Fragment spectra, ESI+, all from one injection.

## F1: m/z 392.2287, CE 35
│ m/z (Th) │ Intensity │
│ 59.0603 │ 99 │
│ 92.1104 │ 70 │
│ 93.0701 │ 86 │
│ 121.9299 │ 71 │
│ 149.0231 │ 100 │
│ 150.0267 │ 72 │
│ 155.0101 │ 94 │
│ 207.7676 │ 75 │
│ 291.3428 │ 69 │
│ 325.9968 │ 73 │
Unknown. Eluted at 5.8 min.

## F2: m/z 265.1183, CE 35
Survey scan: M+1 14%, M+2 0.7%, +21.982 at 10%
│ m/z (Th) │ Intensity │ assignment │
│ 59.0602 │ 3 │  │
│ 70.0649 │ 3 │  │
│ 83.0602 │ 11 │ C4H7N2+ (C9H10O4 lost) │
│ 84.0442 │ 77 │ C4H6NO+ (C9H11NO3 lost) │
│ 88.0755 │ 19 │  │
│ 89.0788 │ 6 │  │
│ 91.0540 │ 56 │ C7H7+ (C6H10N2O4 lost) │
│ 101.0707 │ 4 │ C4H9N2O+ (C9H8O3 lost) │
│ 121.0646 │ 6 │  │
│ 122.0680 │ 7 │  │
│ 128.1068 │ 6 │  │
│ 129.0657 │ 11 │ C5H9N2O2+ (C8H8O2 lost) │
│ 129.1102 │ 6 │  │
│ 130.0497 │ 100 │ C5H8NO3+ (C8H9NO lost) │
│ 136.0755 │ 15 │ C8H10NO+ (C5H7NO3 lost) │
│ 147.0762 │ 8 │ C5H11N2O3+ (C8H6O lost) │
│ 149.0960 │ 16 │  │
│ 150.0993 │ 28 │  │
C13H16N2O4, [M+H]+: Phenylacetylglutamine or an isomer (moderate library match). N=C(O)CCC(N=C(O)Cc1ccccc1)C(=O)O. Class: Organic acids and derivatives > Carboxylic acids and derivatives. Eluted at 6.2 min.

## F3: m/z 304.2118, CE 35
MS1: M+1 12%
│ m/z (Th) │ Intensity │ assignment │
│ 55.0540 │ 5 │ C4H7+ │
│ 60.0805 │ 8 │ C3H10N+ │
│ 85.0281 │ 100 │ C4H5O2+ │
│ 103.0386 │ 3 │  │
│ 125.0956 │ 3 │  │
│ 144.1013 │ 4 │  │
│ 144.1569 │ 2 │  │
│ 145.0491 │ 5 │ C6H9O4+ (C9H21NO lost) │
│ 304.2109 │ 10 │ C15H30NO5+ precursor │
Fragments are those of a acylcarnitine. Mass fits CAR 8:0;O, C15H29NO5, as [M+H]+. Eluted at 6.0 min.

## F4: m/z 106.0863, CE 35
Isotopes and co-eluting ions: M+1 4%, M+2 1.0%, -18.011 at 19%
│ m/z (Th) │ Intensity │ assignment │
│ 41.0384 │ 5 │ C3H5+ (CH7NO2 lost) │
│ 42.0336 │ 38 │ C2H4N+ (C2H8O2 lost) │
│ 43.0541 │ 3 │ C3H7+ (CH5NO2 lost) │
│ 44.0493 │ 48 │ C2H6N+ (C2H6O2 lost) │
│ 45.0333 │ 58 │ C2H5O+ (C2H7NO lost) │
│ 62.0598 │ 2 │ C2H8NO+ (C2H4O lost) │
│ 68.0492 │ 3 │  │
│ 70.0648 │ 100 │ C4H8N+ (2 H2O lost) │
│ 88.0754 │ 78 │ C4H10NO+ (H2O lost) │
│ 106.0859 │ 46 │ C4H12NO2+ precursor │
Level 2: Diethanolamine | C4H11NO2 | [M+H]+ | OCCNCCO. Class: Organic nitrogen compounds > Organonitrogen compounds. Eluted at 6.4 min.

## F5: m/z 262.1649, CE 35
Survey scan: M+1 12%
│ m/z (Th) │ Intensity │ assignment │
│ 59.0489 │ 10 │ C3H7O+ │
│ 60.0805 │ 7 │ C3H10N+ │
│ 84.0807 │ 2 │  │
│ 85.0281 │ 100 │ C4H5O2+ (C8H19NO3 lost) │
│ 145.0493 │ 5 │ C6H9O4+ (C6H15NO lost) │
│ 262.1647 │ 7 │ C12H24NO5+ precursor │
Lipid: CAR 5:0;O (C12H23NO5, [M+H]+). Eluted at 7.1 min.

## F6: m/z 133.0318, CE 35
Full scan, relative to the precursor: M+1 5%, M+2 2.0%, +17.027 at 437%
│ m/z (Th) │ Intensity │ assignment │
│ 41.0384 │ 6 │ C3H5+ (C2H4O2S lost) │
│ 42.0337 │ 4 │  │
│ 44.9792 │ 48 │ CHS+ (C4H8O2 lost) │
│ 45.0333 │ 6 │ C2H5O+ (C3H4OS lost) │
│ 46.9948 │ 6 │ CH3S+ (C4H6O2 lost) │
│ 49.0106 │ 4 │  │
│ 53.0384 │ 10 │ C4H5+ (CH4O2S lost) │
│ 57.0333 │ 6 │ C3H5O+ (C2H4OS lost) │
│ 58.9948 │ 19 │ C2H3S+ (C3H6O2 lost) │
│ 61.0104 │ 100 │ C2H5S+ (C3H4O2 lost) │
│ 72.0025 │ 13 │  │
│ 74.9896 │ 3 │  │
│ 75.0261 │ 3 │  │
│ 77.0052 │ 6 │ C2H5OS+ (C3H4O lost) │
│ 85.0103 │ 12 │ C4H5S+ (CH4O2 lost) │
│ 85.0281 │ 7 │ C4H5O2+ (CH4S lost) │
│ 86.0961 │ 3 │  │
│ 87.0260 │ 75 │ C4H7S+ (CH2O2 lost) │
│ 87.0995 │ 5 │  │
│ 93.0570 │ 3 │  │
│ 133.0313 │ 14 │ C5H9O2S+ precursor │
Ion formula C5H9O2S+; adduct and structure open. Confidence 1.00. Eluted at 7.0 min.

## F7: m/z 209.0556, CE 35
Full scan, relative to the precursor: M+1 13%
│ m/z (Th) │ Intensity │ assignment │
│ 43.0177 │ 33 │ C2H3O+ (C7H6N2O3 lost) │
│ 54.0336 │ 51 │ C3H4N+ (C6H5NO4 lost) │
│ 55.0176 │ 42 │ C3H3O+ (C6H6N2O3 lost) │
│ 59.0489 │ 12 │  │
│ 65.0384 │ 24 │ C5H5+ (C4H4N2O4 lost) │
│ 67.0540 │ 14 │ C5H7+ (C4H2N2O4 lost) │
│ 81.0697 │ 24 │ C6H9+ (C3N2O4 lost) │
│ 82.0284 │ 39 │ C4H4NO+ (C5H5NO3 lost) │
│ 82.0649 │ 16 │  │
│ 91.0541 │ 14 │ C7H7+ (C2H2N2O4 lost) │
│ 92.0492 │ 49 │ C6H6N+ (C3H3NO4 lost) │
│ 93.0331 │ 13 │ C6H5O+ (C3H4N2O3 lost) │
│ 95.0852 │ 13 │  │
│ 96.0442 │ 27 │ C5H6NO+ (C4H3NO3 lost) │
│ 100.0389 │ 92 │ C4H6NO2+ (C5H3NO2 lost) │
│ 109.0573 │ 13 │  │
│ 109.0640 │ 12 │ C7H9O+ (C2N2O3 lost) │
│ 120.0442 │ 15 │ C7H6NO+ (C2H3NO3 lost) │
│ 125.0341 │ 100 │ C5H5N2O2+ (C4H4O2 lost) │
│ 148.0390 │ 14 │ C8H6NO2+ (CH3NO2 lost) │
│ 163.0498 │ 15 │ C8H7N2O2+ (CH2O2 lost) │
│ 167.0447 │ 16 │ C7H7N2O3+ (C2H2O lost) │
Ion formula C9H9N2O4+; adduct and structure open. Confidence 0.97. Eluted at 6.4 min.

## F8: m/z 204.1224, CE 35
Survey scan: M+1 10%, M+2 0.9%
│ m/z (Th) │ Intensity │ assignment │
│ 43.0177 │ 3 │  │
│ 57.0333 │ 3 │  │
│ 60.0805 │ 15 │ C3H10N+ (C6H8O4 lost) │
│ 61.0838 │ 6 │  │
│ 85.0281 │ 100 │ C4H5O2+ (C5H13NO2 lost) │
│ 86.0314 │ 74 │  │
│ 146.0529 │ 2 │  │
Ion formula C9H18NO4+; adduct and structure open. Class: Fatty Acyls. Confidence 1.00. Eluted at 7.2 min.
Possible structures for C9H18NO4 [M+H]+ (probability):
- Acetylcarnitine, CC(=O)OC(CC(=O)O)C[N+](C)(C)C 0.30
- none of these 0.70

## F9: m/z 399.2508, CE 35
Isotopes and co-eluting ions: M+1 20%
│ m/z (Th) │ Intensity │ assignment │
│ 55.0540 │ 50 │ C4H7+ │
│ 57.0696 │ 77 │ C4H9+ │
│ 81.9562 │ 8 │  │
│ 83.0852 │ 36 │ C6H11+ │
│ 93.0319 │ 10 │  │
│ 97.1103 │ 10 │  │
│ 98.9839 │ 22 │ H4O4P+ │
│ 101.0956 │ 27 │ C6H13O+ │
│ 112.9468 │ 9 │  │
│ 114.9194 │ 9 │  │
│ 143.0099 │ 19 │ C2H8O5P+ │
│ 155.0152 │ 9 │  │
│ 177.0668 │ 11 │ C7H14O3P+ │
│ 196.0865 │ 9 │  │
│ 199.0723 │ 100 │ C6H16O5P+ │
│ 208.8853 │ 12 │  │
│ 215.9659 │ 12 │  │
│ 299.1619 │ 27 │  │
│ 300.9877 │ 9 │  │
│ 347.1377 │ 10 │  │
│ 375.9865 │ 9 │  │
│ 386.0508 │ 11 │  │
[M+H]+ of C18H39O7P: Tri(butoxyethyl)phosphate, CCCCOCCOP(=O)(OCCOCCCC)OCCOCCCC, or an isomer much like it. Class: Organic phosphoric acids and derivatives. Confidence 0.92. Eluted at 5.9 min.
Possible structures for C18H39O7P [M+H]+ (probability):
- Tri(butoxyethyl)phosphate, CCCCOCCOP(=O)(OCCOCCCC)OCCOCCCC 0.47
- none of these 0.53

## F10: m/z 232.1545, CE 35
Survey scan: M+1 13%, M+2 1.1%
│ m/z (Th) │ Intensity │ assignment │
│ 60.0805 │ 6 │ C3H10N+ (C8H12O4 lost) │
│ 85.0281 │ 100 │ C4H5O2+ (C7H17NO2 lost) │
│ 173.0803 │ 3 │  │
│ 232.1539 │ 3 │ C11H22NO4+ precursor │
Ion formula C11H22NO4+; adduct and structure open. Class: Fatty Acyls. Confidence 1.00. Eluted at 6.4 min.

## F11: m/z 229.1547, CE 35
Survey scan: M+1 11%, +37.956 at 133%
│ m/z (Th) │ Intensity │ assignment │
│ 58.0649 │ 15 │ C3H8N+ (C8H13NO3 lost) │
│ 59.0727 │ 3 │  │
│ 60.0805 │ 18 │ C3H10N+ (C8H11NO3 lost) │
│ 70.0648 │ 100 │ C4H8N+ (C7H13NO3 lost) │
│ 96.0804 │ 4 │ C6H10N+ (C5H11NO3 lost) │
│ 98.0598 │ 2 │  │
│ 114.0546 │ 8 │ C5H8NO2+ (C6H13NO lost) │
│ 114.0910 │ 4 │  │
│ 124.0753 │ 5 │ C7H10NO+ (C4H11NO2 lost) │
│ 142.0860 │ 37 │ C7H12NO2+ (C4H9NO lost) │
│ 229.1545 │ 34 │ C11H21N2O3+ precursor │
Ion formula C11H21N2O3+; adduct and structure open. Class: Carboxylic acids and derivatives. Confidence 0.99. Eluted at 6.9 min.
Possible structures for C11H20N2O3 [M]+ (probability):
- Tmap, CC(C(=O)N1CCCC1C(=O)[O-])[N+](C)(C)C 0.30
- none of these 0.70

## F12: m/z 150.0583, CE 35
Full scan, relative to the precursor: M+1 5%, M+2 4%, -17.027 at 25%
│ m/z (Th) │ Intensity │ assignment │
│ 44.9791 │ 2 │ CHS+ (C4H11NO2 lost) │
│ 56.0492 │ 100 │ C3H6N+ (C2H6O2S lost) │
│ 61.0104 │ 81 │ C2H5S+ (C3H7NO2 lost) │
│ 74.0234 │ 5 │ C2H4NO2+ (C3H8S lost) │
│ 74.0597 │ 4 │  │
│ 87.0260 │ 6 │ C4H7S+ (CH5NO2 lost) │
│ 102.0546 │ 8 │ C4H8NO2+ (CH4S lost) │
│ 104.0525 │ 20 │ C4H10NS+ (CH2O2 lost) │
│ 133.0313 │ 9 │ C5H9O2S+ (NH3 lost) │
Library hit: Methionine; C5H11NO2S; [M+H]+; CSCCC(N)C(=O)O. No standard was run, so an isomer is possible. (Organic acids and derivatives > Carboxylic acids and derivatives). Eluted at 7.0 min.

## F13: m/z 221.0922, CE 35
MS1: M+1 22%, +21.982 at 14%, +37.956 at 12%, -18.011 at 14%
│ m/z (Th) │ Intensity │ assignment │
│ 46.9270 │ 3 │  │
│ 59.0602 │ 7 │ C2H7N2+ (C9H6O3 lost) │
│ 82.0285 │ 5 │ C4H4NO+ (C7H9NO2 lost) │
│ 94.0649 │ 8 │ C6H8N+ (C5H5NO3 lost) │
│ 98.9750 │ 23 │  │
│ 116.9853 │ 6 │  │
│ 130.0647 │ 100 │ C9H8N+ (C2H5NO3 lost) │
│ 131.0683 │ 9 │  │
│ 132.0440 │ 69 │ C8H6NO+ (C3H7NO2 lost) │
│ 157.0757 │ 24 │ C10H9N2+ (CH2O2 + H2O lost) │
│ 158.0596 │ 59 │ C10H8NO+ (CH5NO2 lost) │
│ 158.0791 │ 10 │  │
│ 175.0861 │ 65 │ C10H11N2O+ (CH2O2 lost) │
│ 221.0922 │ 7 │ C11H13N2O3+ precursor │
Ion C11H13N2O3+, likely [M+H]+ of C11H12N2O3; structure open. Confidence 0.98. Eluted at 6.5 min.
Possible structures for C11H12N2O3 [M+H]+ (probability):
- Oxindolylalanine, NC(CC1C(=O)Nc2ccccc21)C(=O)O 0.48
- O=C(O)C1CC2c3ccccc3NOC2N1 0.08
- O=C(O)C1CC2(O)c3ccccc3NC2N1 0.03
- none of these 0.41

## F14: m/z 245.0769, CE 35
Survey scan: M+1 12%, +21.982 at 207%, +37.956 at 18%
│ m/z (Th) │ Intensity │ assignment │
│ 54.0336 │ 10 │ C3H4N+ (C6H9NO6 lost) │
│ 55.0176 │ 9 │ C3H3O+ (C6H10N2O5 lost) │
│ 68.0492 │ 18 │ C4H6N+ (C5H7NO6 lost) │
│ 80.0491 │ 11 │ C5H6N+ (C4H7NO6 lost) │
│ 82.0284 │ 31 │ C4H4NO+ (C5H9NO5 lost) │
│ 84.0441 │ 14 │ C4H6NO+ (C5H7NO5 lost) │
│ 92.0491 │ 15 │ C6H6N+ (C3H7NO6 lost) │
│ 96.0440 │ 15 │ C5H6NO+ (C4H7NO5 lost) │
│ 100.0389 │ 49 │  │
│ 110.0597 │ 8 │ C6H8NO+ (C3H5NO5 lost) │
│ 112.0390 │ 6 │ C5H6NO2+ (C4H7NO4 lost) │
│ 120.0440 │ 21 │ C7H6NO+ (C2H7NO5 lost) │
│ 125.0342 │ 100 │ C5H5N2O2+ (C4H8O4 lost) │
│ 139.0498 │ 8 │ C6H7N2O2+ (C3H6O4 lost) │
│ 148.0388 │ 12 │ C8H6NO2+ (CH7NO4 lost) │
│ 151.0498 │ 7 │ C7H7N2O2+ (C2H6O4 lost) │
│ 155.0447 │ 39 │ C6H7N2O3+ (C3H6O3 lost) │
│ 163.0497 │ 19 │ C8H7N2O2+ (CH6O4 lost) │
│ 167.0446 │ 11 │ C7H7N2O3+ (C2H6O3 lost) │
│ 179.0448 │ 11 │ C8H7N2O3+ (CH6O3 lost) │
│ 191.0445 │ 24 │ C9H7N2O3+ (3 H2O lost) │
│ 209.0551 │ 15 │  │
C9H12N2O6, [M+H]+: Pseudouridine or an isomer (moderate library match). OCC1OC(c2cnc(O)nc2O)C(O)C1O. (Nucleosides, nucleotides, and analogues > Nucleoside and nucleotide analogues). Eluted at 6.3 min.

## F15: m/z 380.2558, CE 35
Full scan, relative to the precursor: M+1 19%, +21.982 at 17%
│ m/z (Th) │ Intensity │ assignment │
│ 55.0541 │ 3 │  │
│ 57.0696 │ 5 │  │
│ 59.0601 │ 4 │  │
│ 67.0540 │ 5 │ C5H7+ │
│ 69.0696 │ 3 │  │
│ 70.0649 │ 3 │  │
│ 79.0538 │ 8 │ C6H7+ │
│ 81.0695 │ 6 │ C6H9+ │
│ 82.0648 │ 42 │ C5H8N+ │
│ 89.0594 │ 2 │  │
│ 93.0695 │ 15 │ C7H9+ │
│ 95.0852 │ 5 │ C7H11+ │
│ 96.0803 │ 9 │ C6H10N+ │
│ 107.0850 │ 6 │ C8H11+ │
│ 109.1008 │ 2 │  │
│ 121.1008 │ 5 │  │
│ 135.1166 │ 3 │  │
│ 262.2523 │ 3 │  │
│ 264.2683 │ 100 │  │
│ 265.2713 │ 4 │  │
│ 277.1044 │ 4 │  │
│ 350.1581 │ 2 │  │
C18H38NO5P, seen as [M+H]+: SPBP 18:1;O2. Only the carbons, unsaturation and extra oxygens of the chain are known. (sphingoid base phosphate). Eluted at 6.3 min.

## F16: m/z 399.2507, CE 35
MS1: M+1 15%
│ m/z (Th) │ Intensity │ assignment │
│ 55.0540 │ 41 │ C4H7+ │
│ 57.0696 │ 77 │ C4H9+ │
│ 59.0602 │ 12 │  │
│ 83.0852 │ 40 │ C6H11+ │
│ 84.9240 │ 6 │  │
│ 85.8651 │ 5 │  │
│ 87.0438 │ 8 │ C4H7O2+ │
│ 98.9838 │ 16 │ H4O4P+ │
│ 101.0958 │ 15 │ C6H13O+ │
│ 136.9773 │ 5 │  │
│ 143.0100 │ 15 │ C2H8O5P+ │
│ 145.0215 │ 6 │  │
│ 161.0091 │ 5 │  │
│ 187.8936 │ 5 │  │
│ 197.9016 │ 5 │  │
│ 199.0725 │ 100 │ C6H16O5P+ │
│ 299.1613 │ 19 │ C12H28O6P+ (C6H12O lost) │
│ 307.3483 │ 6 │  │
[M+H]+ of C18H39O7P: Tri(butoxyethyl)phosphate, CCCCOCCOP(=O)(OCCOCCCC)OCCOCCCC, or an isomer much like it. Class: Organic phosphoric acids and derivatives. Confidence 0.94. Eluted at 6.4 min.
Possible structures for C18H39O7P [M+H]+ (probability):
- Tri(butoxyethyl)phosphate, CCCCOCCOP(=O)(OCCOCCCC)OCCOCCCC 0.47
- none of these 0.53

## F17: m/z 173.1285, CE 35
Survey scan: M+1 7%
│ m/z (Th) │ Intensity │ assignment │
│ 41.0384 │ 8 │ C3H5+ (C5H12N2O2 lost) │
│ 42.0336 │ 39 │ C2H4N+ (C6H13NO2 lost) │
│ 43.0540 │ 4 │  │
│ 44.0493 │ 19 │ C2H6N+ (C6H11NO2 lost) │
│ 59.0601 │ 4 │  │
│ 69.0695 │ 14 │ C5H9+ (C3H8N2O2 lost) │
│ 71.0600 │ 7 │ C3H7N2+ (C5H10O2 lost) │
│ 73.0280 │ 3 │  │
│ 73.0645 │ 5 │ C4H9O+ (C4H8N2O lost) │
│ 85.0758 │ 2 │  │
│ 86.0961 │ 100 │ C5H12N+ (C3H5NO2 lost) │
│ 97.0645 │ 5 │ C6H9O+ (C2H8N2O lost) │
│ 115.0749 │ 3 │  │
│ 127.1225 │ 14 │ C7H15N2+ (CH2O2 lost) │
│ 132.1016 │ 3 │  │
│ 173.1279 │ 18 │ C8H17N2O2+ precursor │
Ion C8H17N2O2+, likely [M+H]+ of C8H16N2O2; structure open. Class: Carboxylic acids and derivatives. Confidence 0.98. Eluted at 6.2 min.
Possible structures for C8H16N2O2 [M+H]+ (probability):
- CC(N)=NC(CC(C)C)C(=O)O (in silico) 0.15
- none of these 0.85

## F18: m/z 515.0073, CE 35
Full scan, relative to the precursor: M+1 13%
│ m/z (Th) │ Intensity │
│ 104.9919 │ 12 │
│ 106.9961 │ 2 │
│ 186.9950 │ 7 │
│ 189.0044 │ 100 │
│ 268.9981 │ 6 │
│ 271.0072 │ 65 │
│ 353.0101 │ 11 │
No annotation. Eluted at 7.5 min.

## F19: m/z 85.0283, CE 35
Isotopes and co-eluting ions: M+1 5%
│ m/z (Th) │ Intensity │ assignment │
│ 41.0385 │ 3 │ C3H5+ (CO2 lost) │
│ 42.0337 │ 7 │  │
│ 43.0177 │ 18 │ C2H3O+ (C2H2O lost) │
│ 43.0371 │ 5 │  │
│ 44.0210 │ 2 │  │
│ 44.0493 │ 3 │  │
│ 46.9434 │ 2 │  │
│ 56.0492 │ 3 │  │
│ 57.0333 │ 17 │ C3H5O+ (CO lost) │
│ 73.9356 │ 2 │  │
│ 76.0764 │ 2 │  │
│ 85.0281 │ 100 │ C4H5O2+ precursor │
Ion formula C4H5O2+; adduct and structure open. Possibly formed in the source. Confidence 0.98. Eluted at 7.1 min.

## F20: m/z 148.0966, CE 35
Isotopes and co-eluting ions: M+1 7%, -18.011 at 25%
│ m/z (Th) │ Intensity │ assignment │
│ 74.0233 │ 100 │ C2H4NO2+ (C4H10O lost) │
Ion formula C6H14NO3+; adduct and structure open. Class: Carboxylic acids and derivatives. Confidence 1.00. Eluted at 7.2 min.

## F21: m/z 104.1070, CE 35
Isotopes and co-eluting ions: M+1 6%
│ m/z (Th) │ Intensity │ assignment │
│ 42.0336 │ 7 │ C2H4N+ (C3H10O lost) │
│ 44.0493 │ 11 │ C2H6N+ (C3H8O lost) │
│ 45.0333 │ 23 │ C2H5O+ (C3H9N lost) │
│ 45.0571 │ 4 │  │
│ 58.0648 │ 18 │ C3H8N+ dimethyliminium │
│ 59.0727 │ 4 │  │
│ 60.0805 │ 64 │ C3H10N+ protonated trimethylamine │
│ 104.1066 │ 100 │ C5H14NO+ precursor │
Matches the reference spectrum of Choline. Formula C5H14NO, ion [M]+, structure C[N+](C)(C)CCO. (Organic nitrogen compounds > Organonitrogen compounds). Eluted at 5.8 min.

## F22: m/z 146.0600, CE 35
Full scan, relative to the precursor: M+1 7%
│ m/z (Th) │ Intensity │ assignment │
│ 65.0382 │ 4 │  │
│ 72.0805 │ 3 │  │
│ 91.0539 │ 100 │ C7H7+ (C2HNO lost) │
│ 104.0572 │ 3 │  │
│ 105.0605 │ 9 │  │
│ 117.0569 │ 13 │ C8H7N+• │
│ 118.0647 │ 98 │ C8H8N+ (CO lost) │
│ 146.0596 │ 15 │ C9H8NO+ precursor │
Ion formula C9H8NO+; adduct and structure open. Possibly formed in the source. Confidence 1.00. Eluted at 6.5 min.

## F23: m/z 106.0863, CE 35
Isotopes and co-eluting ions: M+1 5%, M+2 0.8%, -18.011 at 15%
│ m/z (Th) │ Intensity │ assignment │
│ 41.0384 │ 5 │ C3H5+ (CH7NO2 lost) │
│ 42.0336 │ 50 │ C2H4N+ (C2H8O2 lost) │
│ 44.0493 │ 57 │ C2H6N+ (C2H6O2 lost) │
│ 45.0333 │ 55 │ C2H5O+ (C2H7NO lost) │
│ 58.0648 │ 2 │  │
│ 68.0491 │ 3 │  │
│ 70.0648 │ 100 │ C4H8N+ (2 H2O lost) │
│ 88.0753 │ 81 │ C4H10NO+ (H2O lost) │
│ 106.0858 │ 50 │ C4H12NO2+ precursor │
[M+H]+, C4H11NO2, OCCNCCO, Diethanolamine [level 2]. Class: Organic nitrogen compounds / Organonitrogen compounds. Eluted at 6.8 min.

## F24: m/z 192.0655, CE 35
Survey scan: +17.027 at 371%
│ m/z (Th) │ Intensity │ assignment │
│ 45.0333 │ 6 │ C2H5O+ (C8H5NO2 lost) │
│ 71.0124 │ 7 │ C3H3O2+ (C7H7NO lost) │
│ 77.0384 │ 7 │ C6H5+ (C4H5NO3 lost) │
│ 90.9886 │ 6 │  │
│ 91.0539 │ 37 │ C7H7+ (C3H3NO3 lost) │
│ 92.0491 │ 6 │ C6H6N+ (C4H4O3 lost) │
│ 94.0648 │ 67 │ C6H8N+ (C4H2O3 lost) │
│ 95.0487 │ 9 │ C6H7O+ (C4H3NO2 lost) │
│ 99.0073 │ 30 │ C4H3O3+ (C6H7N lost) │
│ 104.0491 │ 43 │ C7H6N+ (C3H4O3 lost) │
│ 118.0648 │ 16 │ C8H8N+ (C2H2O3 lost) │
│ 120.0440 │ 10 │ C7H6NO+ (C3H4O2 lost) │
│ 128.0494 │ 6 │ C9H6N+ (CH2O2 + H2O lost) │
│ 132.0439 │ 26 │ C8H6NO+ (C2H4O2 lost) │
│ 146.0596 │ 100 │ C9H8NO+ (CH2O2 lost) │
│ 150.0543 │ 14 │ C8H8NO2+ (C2H2O lost) │
│ 174.0542 │ 11 │ C10H8NO2+ (H2O lost) │
│ 177.1964 │ 5 │  │
Ion C10H10NO3+, likely [M+H]+ of C10H9NO3; structure open. Confidence 0.70. Eluted at 6.6 min.

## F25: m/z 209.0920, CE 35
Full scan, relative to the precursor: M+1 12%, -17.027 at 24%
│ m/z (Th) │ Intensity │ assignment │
│ 43.0177 │ 6 │ C2H3O+ (C8H10N2O2 lost) │
│ 46.0285 │ 6 │ CH4NO+ (C9H9NO2 lost) │
│ 74.0234 │ 27 │ C2H4NO2+ (C8H9NO lost) │
│ 91.0539 │ 10 │ C7H7+ (C3H6N2O3 lost) │
│ 92.0492 │ 4 │ C6H6N+ (piece *c1ccccc1N) │
│ 94.0648 │ 100 │ C6H8N+ (piece *c1ccccc1N) │
│ 99.0074 │ 12 │ C4H3O3+ (C6H10N2 lost) │
│ 104.0491 │ 7 │ C7H6N+ (C3H7NO3 lost) │
│ 104.0573 │ 3 │  │
│ 105.0605 │ 5 │  │
│ 118.0647 │ 28 │ C8H8N+ (C2H5NO3 lost) │
│ 120.0440 │ 24 │ C7H6NO+ (piece *C(=O)c1ccccc1N) │
│ 121.0838 │ 12 │  │
│ 122.0871 │ 21 │  │
│ 132.0440 │ 10 │ C8H6NO+ (C2H7NO2 lost) │
│ 136.0753 │ 18 │ C8H10NO+ (piece *CC(=O)c1ccccc1N) │
│ 146.0597 │ 26 │ C9H8NO+ (CH5NO2 lost) │
│ 150.0544 │ 6 │ C8H8NO2+ (C2H5NO lost) │
│ 174.0546 │ 5 │ C10H8NO2+ (H2O + NH3 lost) │
│ 192.0650 │ 7 │ C10H10NO3+ (NH3 lost) │
C10H12N2O3, seen as [M+H]+. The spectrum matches Kynurenine, c1(N)ccccc1C(=O)CC(N)C(=O)O (MSI level 2). A positional isomer or stereoisomer could give the same spectrum. Class: Organic oxygen compounds > Organooxygen compounds. Eluted at 6.6 min.

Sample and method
Organism or sample type: Homo sapiens
MS platform: Thermo Orbitrap Fusion Lumos Tribrid
Study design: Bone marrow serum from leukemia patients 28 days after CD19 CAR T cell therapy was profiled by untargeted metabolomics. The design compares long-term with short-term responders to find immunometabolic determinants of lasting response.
Sample: time: day 28 after CAR T infusion; method: HILIC positive; clinical group: leukemia, long-term responder to CD19 CAR T therapy; treatment: CD19 CAR T cell therapy; material: bone marrow serum
Title: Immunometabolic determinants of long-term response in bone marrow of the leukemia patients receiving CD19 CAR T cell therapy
